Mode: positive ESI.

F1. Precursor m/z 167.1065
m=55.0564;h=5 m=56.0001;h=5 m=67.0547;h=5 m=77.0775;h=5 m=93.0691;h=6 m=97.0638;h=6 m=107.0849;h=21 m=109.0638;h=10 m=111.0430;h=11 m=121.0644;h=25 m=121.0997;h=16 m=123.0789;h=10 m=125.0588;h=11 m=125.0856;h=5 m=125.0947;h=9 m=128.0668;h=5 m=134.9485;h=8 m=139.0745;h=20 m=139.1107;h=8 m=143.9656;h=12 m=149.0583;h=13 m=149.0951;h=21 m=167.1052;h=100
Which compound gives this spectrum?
C10H15O2+; most likely C10H14O2 as [M+H]+. No structure assigned. Estimated probability 0.92. Eluted at 15.2 min.
Fragment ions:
167.1052 = C10H15O2+ (precursor)
149.0951 = C10H13O+
139.1107 = C9H15O+
139.0745 = C8H11O2+
125.0947 = C8H13O+
125.0588 = C7H9O2+
121.0997 = C9H13+
121.0644 = C8H9O+
111.0430 = C6H7O2+
109.0638 = C7H9O+
107.0849 = C8H11+
97.0638 = C6H9O+
93.0691 = C7H9+
67.0547 = C5H7+
Chance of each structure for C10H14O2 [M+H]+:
0.07 Camphorquinone, CC12CCC(C(=O)C1=O)C2(C)C
0.04 Oxocamphor, CC1(C)C2CCC1(C=O)C(=O)C2
0.04 C=C(C)C1CC(=O)C2(C)OC2C1
0.03 6a-hydroxy-3,6-dimethyl-1,3,3a,4-tetrahydropentalen-2-one, CC1=CCC2C(C)C(=O)CC12O
0.82 something else

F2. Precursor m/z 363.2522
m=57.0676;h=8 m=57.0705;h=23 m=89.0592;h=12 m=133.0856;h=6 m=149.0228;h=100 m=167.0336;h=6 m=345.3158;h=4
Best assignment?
C22H35O4+; most likely C22H34O4 as [M+H]+. No structure assigned. Likely class: Benzene and substituted derivatives. Estimated probability 0.97. Eluted at 10.9 min.
Fragment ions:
167.0336 = C8H7O4+
149.0228 = C8H5O3+
57.0705 = C4H9+
Chance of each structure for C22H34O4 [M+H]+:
0.20 Diisoheptyl phthalate, CC(C)CCCCOC(=O)c1ccccc1C(=O)OCCCCC(C)C
0.20 Diheptyl phthalate, CCCCCCCOC(=O)c1ccccc1C(=O)OCCCCCCC
0.05 bis(2,4-dimethylpentan-3-yl) benzene-1,2-dicarboxylate, CC(C)C(OC(=O)c1ccccc1C(=O)OC(C(C)C)C(C)C)C(C)C
0.55 something else

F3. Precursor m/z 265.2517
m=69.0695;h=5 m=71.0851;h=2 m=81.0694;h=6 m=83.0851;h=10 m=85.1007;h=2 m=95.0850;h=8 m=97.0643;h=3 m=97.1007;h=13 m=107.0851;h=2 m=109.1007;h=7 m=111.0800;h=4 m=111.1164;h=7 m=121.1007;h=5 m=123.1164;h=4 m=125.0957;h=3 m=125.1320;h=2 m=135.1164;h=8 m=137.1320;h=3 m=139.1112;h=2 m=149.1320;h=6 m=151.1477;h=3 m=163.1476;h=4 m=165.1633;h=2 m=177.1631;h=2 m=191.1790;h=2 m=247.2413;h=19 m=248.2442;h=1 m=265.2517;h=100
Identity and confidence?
Ion formula C18H33O+; adduct and structure open. Likely class: Fatty Acyls. Estimated probability 1.00. Eluted at 10.6 min.
Fragment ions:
265.2517 = C18H33O+ (precursor)
247.2413 = C18H31+
191.1790 = C14H23+
177.1631 = C13H21+
165.1633 = C12H21+
163.1476 = C12H19+
151.1477 = C11H19+
149.1320 = C11H17+
139.1112 = C9H15O+
137.1320 = C10H17+
135.1164 = C10H15+
125.1320 = C9H17+
125.0957 = C8H13O+
123.1164 = C9H15+
121.1007 = C9H13+
111.1164 = C8H15+
111.0800 = C7H11O+
109.1007 = C8H13+
107.0851 = C8H11+
97.1007 = C7H13+
97.0643 = C6H9O+
95.0850 = C7H11+
85.1007 = C6H13+
83.0851 = C6H11+
81.0694 = C6H9+
71.0851 = C5H11+
69.0695 = C5H9+

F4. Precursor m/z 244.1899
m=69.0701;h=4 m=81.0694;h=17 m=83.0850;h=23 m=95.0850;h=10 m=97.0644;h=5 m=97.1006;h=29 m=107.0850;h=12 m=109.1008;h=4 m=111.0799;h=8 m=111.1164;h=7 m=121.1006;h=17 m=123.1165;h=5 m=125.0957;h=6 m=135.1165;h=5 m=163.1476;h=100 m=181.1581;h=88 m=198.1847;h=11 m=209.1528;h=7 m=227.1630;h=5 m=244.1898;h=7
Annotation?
Ion formula C13H26NO3+; adduct and structure open. Estimated probability 1.00. Eluted at 10.8 min.
Fragment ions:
244.1898 = C13H26NO3+ (precursor)
227.1630 = C13H23O3+
209.1528 = C13H21O2+
198.1847 = C12H24NO+
181.1581 = C12H21O+
163.1476 = C12H19+
135.1165 = C10H15+
125.0957 = C8H13O+
123.1165 = C9H15+
121.1006 = C9H13+
111.1164 = C8H15+
111.0799 = C7H11O+
109.1008 = C8H13+
107.0850 = C8H11+
97.1006 = C7H13+
97.0644 = C6H9O+
95.0850 = C7H11+
83.0850 = C6H11+
81.0694 = C6H9+
69.0701 = C5H9+

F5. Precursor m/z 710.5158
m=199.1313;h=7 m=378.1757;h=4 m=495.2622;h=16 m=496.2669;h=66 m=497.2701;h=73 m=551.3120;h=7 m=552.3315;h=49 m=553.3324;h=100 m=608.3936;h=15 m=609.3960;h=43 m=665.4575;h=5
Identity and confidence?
No confident match or formula. Eluted at 11.1 min.

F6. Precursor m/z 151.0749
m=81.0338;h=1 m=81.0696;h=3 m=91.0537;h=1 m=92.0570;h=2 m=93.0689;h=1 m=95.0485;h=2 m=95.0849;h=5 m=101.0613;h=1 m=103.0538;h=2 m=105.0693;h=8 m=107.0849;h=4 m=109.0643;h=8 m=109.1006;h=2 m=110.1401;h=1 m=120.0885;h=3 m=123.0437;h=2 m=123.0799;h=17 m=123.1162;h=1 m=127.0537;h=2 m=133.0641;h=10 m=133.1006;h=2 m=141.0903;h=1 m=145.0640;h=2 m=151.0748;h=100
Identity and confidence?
Ion formula C9H11O2+; adduct and structure open. May be an in-source fragment. Estimated probability 1.00. Eluted at 15.0 min.
Fragment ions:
151.0748 = C9H11O2+ (precursor)
133.0641 = C9H9O+
123.0799 = C8H11O+
123.0437 = C7H7O2+
109.0643 = C7H9O+
107.0849 = C8H11+
105.0693 = C8H9+
103.0538 = C8H7+
95.0849 = C7H11+
95.0485 = C6H7O+
93.0689 = C7H9+
91.0537 = C7H7+
81.0696 = C6H9+
81.0338 = C5H5O+

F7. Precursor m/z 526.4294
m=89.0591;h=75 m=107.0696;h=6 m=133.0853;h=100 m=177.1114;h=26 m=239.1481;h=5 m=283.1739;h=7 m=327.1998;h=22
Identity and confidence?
C27H60NO8+; most likely C27H56O8 as [M+NH4]+. No structure assigned. Likely class: Organooxygen compounds. Estimated probability 0.99. Eluted at 10.4 min.
Fragment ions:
327.1998 = C14H31O8+
283.1739 = C12H27O7+
239.1481 = C10H23O6+
107.0696 = C4H11O3+
Chance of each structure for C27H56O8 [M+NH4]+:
0.19 CCCCCCCCCCCCCOCCOCCOCCOCCOCCOCCOCCO
0.10 CCCCCCCCCCCC(C)OCCOCCOCCOCCOCCOCCOCCO (in silico)
0.71 something else

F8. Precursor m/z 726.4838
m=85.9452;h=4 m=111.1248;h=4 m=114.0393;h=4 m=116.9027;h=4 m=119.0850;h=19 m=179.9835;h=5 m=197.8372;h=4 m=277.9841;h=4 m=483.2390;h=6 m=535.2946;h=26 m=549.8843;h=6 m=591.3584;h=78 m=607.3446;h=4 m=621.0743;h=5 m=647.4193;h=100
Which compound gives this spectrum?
Not annotated. Eluted at 12.4 min.

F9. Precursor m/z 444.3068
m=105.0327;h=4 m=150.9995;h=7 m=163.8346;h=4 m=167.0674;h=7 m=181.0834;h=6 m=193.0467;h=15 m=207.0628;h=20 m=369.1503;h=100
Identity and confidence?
No annotation. Eluted at 9.6 min.

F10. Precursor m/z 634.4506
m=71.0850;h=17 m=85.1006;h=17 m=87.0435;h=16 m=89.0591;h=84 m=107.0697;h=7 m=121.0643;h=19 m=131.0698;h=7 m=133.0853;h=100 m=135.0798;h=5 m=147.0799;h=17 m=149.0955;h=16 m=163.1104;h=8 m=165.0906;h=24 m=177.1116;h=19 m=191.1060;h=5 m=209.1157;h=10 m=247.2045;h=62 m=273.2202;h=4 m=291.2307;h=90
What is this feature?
Level 2: Nonoxynol-9 | C33H60O10 | [M+NH4]+ | CCCCCCCCCc1ccc(OCCOCCOCCOCCOCCOCCOCCOCCOCCO)cc1. Belongs to Benzenoids > Phenol ethers. Eluted at 9.9 min.
Fragment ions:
291.2307 = C19H31O2+ (*CCOCCOc1ccc(CCCCCCCCC)cc1)
273.2202 = C19H29O+
247.2045 = C17H27O+ (*CCOc1ccc(CCCCCCCCC)cc1)
209.1157 = C12H17O3+
191.1060 = C12H15O2+
177.1116 = C8H17O4+ (*CCOCCOCCOCCO)
165.0906 = C10H13O2+
163.1104 = C11H15O+
149.0955 = C10H13O+
147.0799 = C10H11O+
135.0798 = C9H11O+
133.0853 = C6H13O3+ (*CCOCCOCCO)
131.0698 = C6H11O3+
121.0643 = C8H9O+
107.0697 = C4H11O3+ (*OCCOCCO)
89.0591 = C4H9O2+ (*CCOCCO)
87.0435 = C4H7O2+
85.1006 = C6H13+ (*CCCCCC)
71.0850 = C5H11+ (*CCCCC)

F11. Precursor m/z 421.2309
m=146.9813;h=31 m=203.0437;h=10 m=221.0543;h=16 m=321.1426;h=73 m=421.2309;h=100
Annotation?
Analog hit: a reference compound | CCCCOCCOP(=O)(OCCOCCCC)OCCOCCC(C)O | [M+Na]+ | delta -15.9949 | -O. Ion C18H39NaO7P+, neutral C18H39O7P. Likely change: one oxygen fewer (a deoxy form). The link is tentative. Eluted at 9.6 min.
Fragment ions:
421.2309 = C18H39NaO7P+ (precursor)
321.1426 = C12H27NaO6P+
221.0543 = C6H15NaO5P+
203.0437 = C6H13NaO4P+
146.9813 = C2H5NaO4P+

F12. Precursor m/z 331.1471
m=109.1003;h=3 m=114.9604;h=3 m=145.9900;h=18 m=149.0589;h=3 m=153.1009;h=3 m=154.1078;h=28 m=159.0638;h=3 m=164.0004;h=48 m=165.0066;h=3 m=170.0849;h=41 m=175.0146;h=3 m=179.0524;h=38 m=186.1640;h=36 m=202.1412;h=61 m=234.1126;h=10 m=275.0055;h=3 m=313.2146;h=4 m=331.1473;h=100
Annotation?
Not annotated. Eluted at 9.7 min.

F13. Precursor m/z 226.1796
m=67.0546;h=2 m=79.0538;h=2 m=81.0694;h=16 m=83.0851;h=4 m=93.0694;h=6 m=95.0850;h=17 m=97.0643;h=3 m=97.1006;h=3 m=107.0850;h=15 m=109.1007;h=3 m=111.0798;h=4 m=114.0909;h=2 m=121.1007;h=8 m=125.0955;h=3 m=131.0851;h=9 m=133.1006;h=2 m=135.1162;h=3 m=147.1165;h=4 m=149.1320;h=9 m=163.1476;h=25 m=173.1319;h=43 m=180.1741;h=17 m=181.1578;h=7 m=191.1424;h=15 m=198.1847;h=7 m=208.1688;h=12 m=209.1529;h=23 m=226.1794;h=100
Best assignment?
Ion formula C13H24NO2+; adduct and structure open. Estimated probability 1.00. Eluted at 10.7 min.
Fragment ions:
226.1794 = C13H24NO2+ (precursor)
209.1529 = C13H21O2+
208.1688 = C13H22NO+
198.1847 = C12H24NO+
191.1424 = C13H19O+
181.1578 = C12H21O+
180.1741 = C12H22N+
173.1319 = C13H17+
163.1476 = C12H19+
149.1320 = C11H17+
147.1165 = C11H15+
135.1162 = C10H15+
133.1006 = C10H13+
131.0851 = C10H11+
125.0955 = C8H13O+
121.1007 = C9H13+
114.0909 = C6H12NO+
111.0798 = C7H11O+
109.1007 = C8H13+
107.0850 = C8H11+
97.1006 = C7H13+
97.0643 = C6H9O+
95.0850 = C7H11+
93.0694 = C7H9+
83.0851 = C6H11+
81.0694 = C6H9+
79.0538 = C6H7+
67.0546 = C5H7+

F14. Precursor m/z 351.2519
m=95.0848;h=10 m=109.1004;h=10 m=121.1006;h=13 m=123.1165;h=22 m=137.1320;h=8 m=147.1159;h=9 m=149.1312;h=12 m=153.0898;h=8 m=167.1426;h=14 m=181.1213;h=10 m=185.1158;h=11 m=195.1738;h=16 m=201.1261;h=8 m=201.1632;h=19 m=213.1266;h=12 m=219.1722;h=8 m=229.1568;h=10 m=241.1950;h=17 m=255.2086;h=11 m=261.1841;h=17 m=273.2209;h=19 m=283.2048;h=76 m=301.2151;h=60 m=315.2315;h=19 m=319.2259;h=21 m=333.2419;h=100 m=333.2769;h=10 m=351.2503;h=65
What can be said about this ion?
Ion formula C21H35O4+; adduct and structure open. Likely class: Prenol lipids. Estimated probability 1.00. Eluted at 10.0 min.
Fragment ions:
351.2503 = C21H35O4+ (precursor)
333.2419 = C21H33O3+
319.2259 = C20H31O3+
315.2315 = C21H31O2+
301.2151 = C20H29O2+
283.2048 = C20H27O+
273.2209 = C19H29O+
261.1841 = C17H25O2+
241.1950 = C18H25+
201.1632 = C15H21+
195.1738 = C13H23O+
185.1158 = C10H17O3+
181.1213 = C11H17O2+
167.1426 = C11H19O+
153.0898 = C9H13O2+
149.1312 = C11H17+
147.1159 = C11H15+
137.1320 = C10H17+
123.1165 = C9H15+
121.1006 = C9H13+
109.1004 = C8H13+
95.0848 = C7H11+

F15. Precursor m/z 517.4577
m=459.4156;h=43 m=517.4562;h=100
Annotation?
No annotation. Eluted at 11.8 min.

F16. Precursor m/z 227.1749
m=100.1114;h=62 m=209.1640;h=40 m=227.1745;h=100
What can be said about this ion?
Ion formula C12H23N2O2+; adduct and structure open. Estimated probability 1.00. Eluted at 14.7 min.
Fragment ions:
227.1745 = C12H23N2O2+ (precursor)
209.1640 = C12H21N2O+
100.1114 = C6H14N+

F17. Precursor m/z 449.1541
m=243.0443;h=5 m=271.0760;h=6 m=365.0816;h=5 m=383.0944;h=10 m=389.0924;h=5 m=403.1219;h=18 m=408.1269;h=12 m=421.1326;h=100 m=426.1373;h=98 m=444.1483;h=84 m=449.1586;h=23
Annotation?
No annotation. Eluted at 9.7 min.

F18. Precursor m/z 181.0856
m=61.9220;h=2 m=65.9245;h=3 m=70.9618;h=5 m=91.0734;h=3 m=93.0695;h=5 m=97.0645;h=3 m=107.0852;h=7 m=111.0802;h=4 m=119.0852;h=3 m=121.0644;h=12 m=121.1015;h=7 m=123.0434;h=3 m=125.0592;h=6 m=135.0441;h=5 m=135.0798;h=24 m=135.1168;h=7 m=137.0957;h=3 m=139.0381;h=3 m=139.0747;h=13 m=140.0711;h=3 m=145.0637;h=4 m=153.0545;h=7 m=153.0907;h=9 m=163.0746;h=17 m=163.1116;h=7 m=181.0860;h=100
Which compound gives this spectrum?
Ion formula C10H13O3+; adduct and structure open. Estimated probability 1.00. Eluted at 16.0 min.
Fragment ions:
181.0860 = C10H13O3+ (precursor)
163.0746 = C10H11O2+
153.0907 = C9H13O2+
153.0545 = C8H9O3+
145.0637 = C10H9O+
139.0747 = C8H11O2+
139.0381 = C7H7O3+
137.0957 = C9H13O+
135.0798 = C9H11O+
135.0441 = C8H7O2+
125.0592 = C7H9O2+
123.0434 = C7H7O2+
121.0644 = C8H9O+
119.0852 = C9H11+
111.0802 = C7H11O+
107.0852 = C8H11+
97.0645 = C6H9O+
93.0695 = C7H9+

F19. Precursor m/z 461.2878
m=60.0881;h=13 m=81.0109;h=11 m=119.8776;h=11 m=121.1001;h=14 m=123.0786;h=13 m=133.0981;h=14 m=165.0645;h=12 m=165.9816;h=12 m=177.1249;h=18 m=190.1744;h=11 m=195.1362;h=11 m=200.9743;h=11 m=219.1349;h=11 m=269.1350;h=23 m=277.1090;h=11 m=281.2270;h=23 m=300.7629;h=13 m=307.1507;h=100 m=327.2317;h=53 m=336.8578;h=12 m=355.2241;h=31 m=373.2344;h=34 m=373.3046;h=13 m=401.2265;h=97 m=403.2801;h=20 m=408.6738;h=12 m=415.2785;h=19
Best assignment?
Not annotated. Eluted at 9.8 min.

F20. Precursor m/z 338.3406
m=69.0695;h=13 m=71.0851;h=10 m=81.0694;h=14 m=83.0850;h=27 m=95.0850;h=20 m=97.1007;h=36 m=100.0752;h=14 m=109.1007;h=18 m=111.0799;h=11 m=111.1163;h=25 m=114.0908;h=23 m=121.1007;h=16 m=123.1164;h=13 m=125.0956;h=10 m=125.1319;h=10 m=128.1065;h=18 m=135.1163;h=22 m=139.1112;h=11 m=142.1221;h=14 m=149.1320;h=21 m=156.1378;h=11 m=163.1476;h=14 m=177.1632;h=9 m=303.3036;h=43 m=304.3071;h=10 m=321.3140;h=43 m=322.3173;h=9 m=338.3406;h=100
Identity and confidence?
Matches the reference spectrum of FA 22:1 amide: C22H43NO, ion [M+H]+. Class: fatty acid amide. Eluted at 11.5 min.
Fragment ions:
338.3406 = C22H44NO+ (precursor)
321.3140 = C22H41O+
303.3036 = C22H39+
177.1632 = C13H21+
163.1476 = C12H19+
156.1378 = C9H18NO+
149.1320 = C11H17+
142.1221 = C8H16NO+
139.1112 = C9H15O+
135.1163 = C10H15+
128.1065 = C7H14NO+
125.1319 = C9H17+
125.0956 = C8H13O+
123.1164 = C9H15+
121.1007 = C9H13+
114.0908 = C6H12NO+
111.1163 = C8H15+
111.0799 = C7H11O+
109.1007 = C8H13+
100.0752 = C5H10NO+
97.1007 = C7H13+
95.0850 = C7H11+
83.0850 = C6H11+
81.0694 = C6H9+
71.0851 = C5H11+
69.0695 = C5H9+

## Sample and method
Source given for the study: environmental samples
Acquired on: LTQ Orbitrap Elite
Setting: coastal air
Method: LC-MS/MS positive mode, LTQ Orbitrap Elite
Latitude and longitude as deposited: 32.87 N, 117.25 W
Material: aerosol
Dataset: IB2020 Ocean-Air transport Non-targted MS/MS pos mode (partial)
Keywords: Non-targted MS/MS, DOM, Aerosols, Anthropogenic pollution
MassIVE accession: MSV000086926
